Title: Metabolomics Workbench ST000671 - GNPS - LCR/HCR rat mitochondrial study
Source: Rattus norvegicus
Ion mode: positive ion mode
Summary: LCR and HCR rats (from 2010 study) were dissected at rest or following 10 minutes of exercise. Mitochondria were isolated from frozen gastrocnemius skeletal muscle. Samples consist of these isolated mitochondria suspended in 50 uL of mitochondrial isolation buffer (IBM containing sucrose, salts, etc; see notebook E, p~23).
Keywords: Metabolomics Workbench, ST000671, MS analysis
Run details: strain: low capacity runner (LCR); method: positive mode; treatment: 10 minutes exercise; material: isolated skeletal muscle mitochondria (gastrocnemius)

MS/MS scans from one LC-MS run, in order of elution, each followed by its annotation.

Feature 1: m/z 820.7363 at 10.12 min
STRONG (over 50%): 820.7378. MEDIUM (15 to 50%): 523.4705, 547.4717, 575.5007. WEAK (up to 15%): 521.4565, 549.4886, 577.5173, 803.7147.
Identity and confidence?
Lipid: TG 48:2 (C51H94O6, [M+NH4]+).
Peaks: 521.4565 C33H61O4+ | 523.4705 C33H63O4+ | 547.4717 C35H63O4+ | 549.4886 C35H65O4+ | 575.5007 C37H67O4+ | 577.5173 C37H69O4+ | 803.7147 C51H95O6+ (loss of NH3) | 820.7378 C51H98NO6+ precursor

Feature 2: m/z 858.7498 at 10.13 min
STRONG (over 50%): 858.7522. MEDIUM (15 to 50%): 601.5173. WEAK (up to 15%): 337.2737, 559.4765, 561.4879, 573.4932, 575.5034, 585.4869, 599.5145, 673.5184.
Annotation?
Lipid: TG 51:4 (C54H96O6, [M+NH4]+).
Peaks: 337.2737 C21H37O3+ | 559.4765 C36H63O4+ | 561.4879 C36H65O4+ | 575.5034 C37H67O4+ | 585.4869 C38H65O4+ | 601.5173 C39H69O4+ | 858.7522 C54H100NO6+ precursor

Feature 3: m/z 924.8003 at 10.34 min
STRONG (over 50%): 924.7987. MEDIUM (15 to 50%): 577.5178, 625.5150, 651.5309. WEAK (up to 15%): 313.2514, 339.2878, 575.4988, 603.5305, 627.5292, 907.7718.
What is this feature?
Level 3: TG 56:6 | C59H102O6 | [M+NH4]+.
Peaks: 313.2514 C22H33O+ | 339.2878 C21H39O3+ | 577.5178 C37H69O4+ | 625.5150 C41H69O4+ | 651.5309 C43H71O4+ | 907.7718 C59H103O6+ (loss of NH3) | 924.7987 C59H106NO6+ precursor

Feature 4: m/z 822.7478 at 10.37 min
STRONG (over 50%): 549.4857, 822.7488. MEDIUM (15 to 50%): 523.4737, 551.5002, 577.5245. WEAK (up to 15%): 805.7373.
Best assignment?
C51H100NO6+; most likely C51H96O6 as [M+NH4]+. No structure assigned. Likely class: Glycerolipids.
Peaks: 523.4737 C33H63O4+ | 549.4857 C35H65O4+ | 551.5002 C35H67O4+ | 822.7488 C51H100NO6+ precursor

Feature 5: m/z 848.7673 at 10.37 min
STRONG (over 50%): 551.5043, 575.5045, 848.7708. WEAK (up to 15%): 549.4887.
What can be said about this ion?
Lipid: TG 50:2 (C53H98O6, [M+NH4]+).
Peaks: 549.4887 C35H65O4+ | 551.5043 C35H67O4+ | 575.5045 C37H67O4+ | 848.7708 C53H102NO6+ precursor

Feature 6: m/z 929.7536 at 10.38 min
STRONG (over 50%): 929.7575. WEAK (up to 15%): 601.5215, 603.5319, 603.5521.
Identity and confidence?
Best ion formula, uncertain: C59H102NaO6+.

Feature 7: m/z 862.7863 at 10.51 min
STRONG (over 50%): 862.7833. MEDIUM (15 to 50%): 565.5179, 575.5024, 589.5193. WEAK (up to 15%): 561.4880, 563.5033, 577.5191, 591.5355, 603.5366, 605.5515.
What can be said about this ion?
Level 3: TG 51:2 | C54H100O6 | [M+NH4]+. Only the total of carbons and double bonds is known.
Peaks: 561.4880 C36H65O4+ | 563.5033 C36H67O4+ | 565.5179 C36H69O4+ | 575.5024 C37H67O4+ | 577.5191 C37H69O4+ | 589.5193 C38H69O4+ | 591.5355 C38H71O4+ | 603.5366 C39H71O4+ | 605.5515 C39H73O4+ | 862.7833 C54H104NO6+ precursor

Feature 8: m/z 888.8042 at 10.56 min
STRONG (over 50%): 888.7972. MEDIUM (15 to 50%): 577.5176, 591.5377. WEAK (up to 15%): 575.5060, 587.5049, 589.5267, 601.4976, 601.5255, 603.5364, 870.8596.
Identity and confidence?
Ion formula C56H106NO6+; adduct and structure open. Likely class: Glycerolipids.
Peaks: 575.5060 C37H67O4+ | 577.5176 C37H69O4+ | 587.5049 C38H67O4+ | 591.5377 C38H71O4+ | 603.5364 C39H71O4+ | 888.7972 C56H106NO6+ precursor

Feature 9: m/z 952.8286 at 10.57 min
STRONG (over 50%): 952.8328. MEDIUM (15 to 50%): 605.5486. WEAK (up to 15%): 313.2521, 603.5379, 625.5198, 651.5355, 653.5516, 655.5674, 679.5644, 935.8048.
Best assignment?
Level 3: TG 58:6 | C61H106O6 | [M+NH4]+.
Peaks: 313.2521 C22H33O+ | 605.5486 C39H73O4+ | 625.5198 C41H69O4+ | 651.5355 C43H71O4+ | 653.5516 C43H73O4+ | 655.5674 C43H75O4+ | 679.5644 C45H75O4+ | 935.8048 C61H107O6+ (loss of NH3) | 952.8328 C61H110NO6+ precursor

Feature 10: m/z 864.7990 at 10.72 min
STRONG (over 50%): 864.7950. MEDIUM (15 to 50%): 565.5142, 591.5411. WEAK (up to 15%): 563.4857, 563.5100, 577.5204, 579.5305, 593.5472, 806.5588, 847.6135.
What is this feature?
[M+NH4]+ of TG 51:1, C54H102O6 (rule-based lipid annotation).
Peaks: 577.5204 C37H69O4+ | 593.5472 C38H73O4+ | 864.7950 C54H106NO6+ precursor

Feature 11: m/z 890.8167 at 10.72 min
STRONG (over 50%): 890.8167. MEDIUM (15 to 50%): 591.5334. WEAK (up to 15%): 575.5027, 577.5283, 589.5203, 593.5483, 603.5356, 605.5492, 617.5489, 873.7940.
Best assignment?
[M+NH4]+ of TG 53:2, C56H104O6 (rule-based lipid annotation).
Peaks: 575.5027 C37H67O4+ | 589.5203 C38H69O4+ | 591.5334 C38H71O4+ | 593.5483 C38H73O4+ | 603.5356 C39H71O4+ | 605.5492 C39H73O4+ | 617.5489 C40H73O4+ | 873.7940 C56H105O6+ (loss of NH3) | 890.8167 C56H108NO6+ precursor

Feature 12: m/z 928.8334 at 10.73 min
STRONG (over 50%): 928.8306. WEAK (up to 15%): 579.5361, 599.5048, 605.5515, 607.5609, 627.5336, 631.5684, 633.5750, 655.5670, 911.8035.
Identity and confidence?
triacylglycerol; TG 56:4; C59H106O6; [M+NH4]+.
Peaks: 579.5361 C37H71O4+ | 599.5048 C39H67O4+ | 605.5515 C39H73O4+ | 627.5336 C41H71O4+ | 631.5684 C41H75O4+ | 655.5670 C43H75O4+ | 911.8035 C59H107O6+ (loss of NH3) | 928.8306 C59H110NO6+ precursor

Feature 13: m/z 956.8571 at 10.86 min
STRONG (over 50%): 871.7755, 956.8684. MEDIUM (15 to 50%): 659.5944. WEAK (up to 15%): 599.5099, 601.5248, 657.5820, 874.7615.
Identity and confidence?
C61H114NO6+; most likely C61H110O6 as [M+NH4]+. No structure assigned. Likely class: Glycerolipids.
Peaks: 657.5820 C43H77O4+ | 659.5944 C43H79O4+ | 871.7755 C56H103O6+ (loss of C5H11N) | 956.8684 C61H114NO6+ precursor

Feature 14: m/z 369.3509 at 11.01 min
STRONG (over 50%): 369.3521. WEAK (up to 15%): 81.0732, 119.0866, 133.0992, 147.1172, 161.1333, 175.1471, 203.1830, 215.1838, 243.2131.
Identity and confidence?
Ion formula C27H45+; adduct and structure open. Likely class: Steroids and steroid derivatives.
Peaks: 119.0866 C9H11+ | 147.1172 C11H15+ | 161.1333 C12H17+ | 175.1471 C13H19+ | 369.3521 C27H45+ precursor

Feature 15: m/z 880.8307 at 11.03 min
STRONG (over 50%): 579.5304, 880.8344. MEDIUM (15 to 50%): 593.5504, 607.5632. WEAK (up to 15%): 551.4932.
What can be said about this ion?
triacylglycerol; TG 52:0; C55H106O6; [M+NH4]+.
Peaks: 593.5504 C38H73O4+ | 607.5632 C39H75O4+ | 880.8344 C55H110NO6+ precursor

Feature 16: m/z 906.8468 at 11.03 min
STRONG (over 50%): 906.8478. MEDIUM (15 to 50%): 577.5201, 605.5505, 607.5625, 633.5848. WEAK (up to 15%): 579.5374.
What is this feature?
Lipid: TG 54:1 (C57H108O6, [M+NH4]+). Only the total of carbons and double bonds is known.
Peaks: 577.5201 C37H69O4+ | 579.5374 C37H71O4+ | 605.5505 C39H73O4+ | 607.5625 C39H75O4+ | 633.5848 C41H77O4+ | 906.8478 C57H112NO6+ precursor

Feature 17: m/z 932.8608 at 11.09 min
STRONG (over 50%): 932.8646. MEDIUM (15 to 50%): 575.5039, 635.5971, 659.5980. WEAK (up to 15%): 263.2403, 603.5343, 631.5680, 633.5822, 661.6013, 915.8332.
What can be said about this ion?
[M+NH4]+ of TG 56:2, C59H110O6 (rule-based lipid annotation).
Peaks: 575.5039 C37H67O4+ | 603.5343 C39H71O4+ | 631.5680 C41H75O4+ | 633.5822 C41H77O4+ | 635.5971 C41H79O4+ | 659.5980 C43H79O4+ | 915.8332 C59H111O6+ (loss of NH3) | 932.8646 C59H114NO6+ precursor

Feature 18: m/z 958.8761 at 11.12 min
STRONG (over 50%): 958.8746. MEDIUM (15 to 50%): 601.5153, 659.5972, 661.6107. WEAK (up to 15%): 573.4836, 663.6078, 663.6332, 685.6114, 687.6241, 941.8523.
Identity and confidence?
Lipid: TG 58:3 (C61H112O6, [M+NH4]+).
Peaks: 601.5153 C39H69O4+ | 659.5972 C43H79O4+ | 661.6107 C43H81O4+ | 663.6332 C43H83O4+ | 685.6114 C45H81O4+ | 687.6241 C45H83O4+ | 941.8523 C61H113O6+ (loss of NH3) | 958.8746 C61H116NO6+ precursor

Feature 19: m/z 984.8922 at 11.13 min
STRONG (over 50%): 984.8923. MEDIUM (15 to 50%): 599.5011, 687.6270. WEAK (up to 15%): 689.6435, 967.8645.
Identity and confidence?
[M+NH4]+ of TG 60:4, C63H114O6 (rule-based lipid annotation). Only the total of carbons and double bonds is known.
Peaks: 599.5011 C39H67O4+ | 687.6270 C45H83O4+ | 689.6435 C45H85O4+ | 967.8645 C63H115O6+ (loss of NH3) | 984.8923 C63H118NO6+ precursor

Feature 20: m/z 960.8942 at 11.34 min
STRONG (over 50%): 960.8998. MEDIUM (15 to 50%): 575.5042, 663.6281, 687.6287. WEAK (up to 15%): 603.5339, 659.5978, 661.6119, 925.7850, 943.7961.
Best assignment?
Level 3: TG 58:2 | C61H114O6 | [M+NH4]+.
Peaks: 575.5042 C37H67O4+ | 603.5339 C39H71O4+ | 659.5978 C43H79O4+ | 661.6119 C43H81O4+ | 663.6281 C43H83O4+ | 687.6287 C45H83O4+ | 960.8998 C61H118NO6+ precursor

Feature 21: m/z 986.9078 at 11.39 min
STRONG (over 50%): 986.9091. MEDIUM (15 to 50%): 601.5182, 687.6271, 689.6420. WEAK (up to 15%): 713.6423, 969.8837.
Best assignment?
triacylglycerol; TG 60:3; C63H116O6; [M+NH4]+.
Peaks: 601.5182 C39H69O4+ | 687.6271 C45H83O4+ | 689.6420 C45H85O4+ | 713.6423 C47H85O4+ | 969.8837 C63H117O6+ (loss of NH3) | 986.9091 C63H120NO6+ precursor

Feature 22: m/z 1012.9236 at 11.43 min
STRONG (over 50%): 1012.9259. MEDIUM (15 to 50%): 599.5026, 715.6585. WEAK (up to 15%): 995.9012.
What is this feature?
triacylglycerol; TG 62:4; C65H118O6; [M+NH4]+.
Peaks: 599.5026 C39H67O4+ | 715.6585 C47H87O4+ | 995.9012 C65H119O6+ (loss of NH3) | 1012.9259 C65H122NO6+ precursor

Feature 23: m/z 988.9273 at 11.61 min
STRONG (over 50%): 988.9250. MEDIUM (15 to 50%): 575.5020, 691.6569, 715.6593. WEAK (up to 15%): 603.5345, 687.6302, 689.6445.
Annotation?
Lipid: TG 60:2 (C63H118O6, [M+NH4]+).
Peaks: 575.5020 C37H67O4+ | 603.5345 C39H71O4+ | 687.6302 C45H83O4+ | 689.6445 C45H85O4+ | 691.6569 C45H87O4+ | 715.6593 C47H87O4+ | 988.9250 C63H122NO6+ precursor

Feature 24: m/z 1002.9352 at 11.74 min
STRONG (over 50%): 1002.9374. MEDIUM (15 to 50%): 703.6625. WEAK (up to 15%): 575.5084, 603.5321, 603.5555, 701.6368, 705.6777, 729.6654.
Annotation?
Ion formula C64H124NO6+; adduct and structure open. Likely class: Glycerolipids.
Peaks: 603.5321 C39H71O4+ | 603.5555 C36H75O6+ | 701.6368 C45H83NO4+• | 703.6625 C46H87O4+ | 705.6777 C46H89O4+ | 729.6654 C47H87NO4+• | 1002.9374 C64H124NO6+ precursor
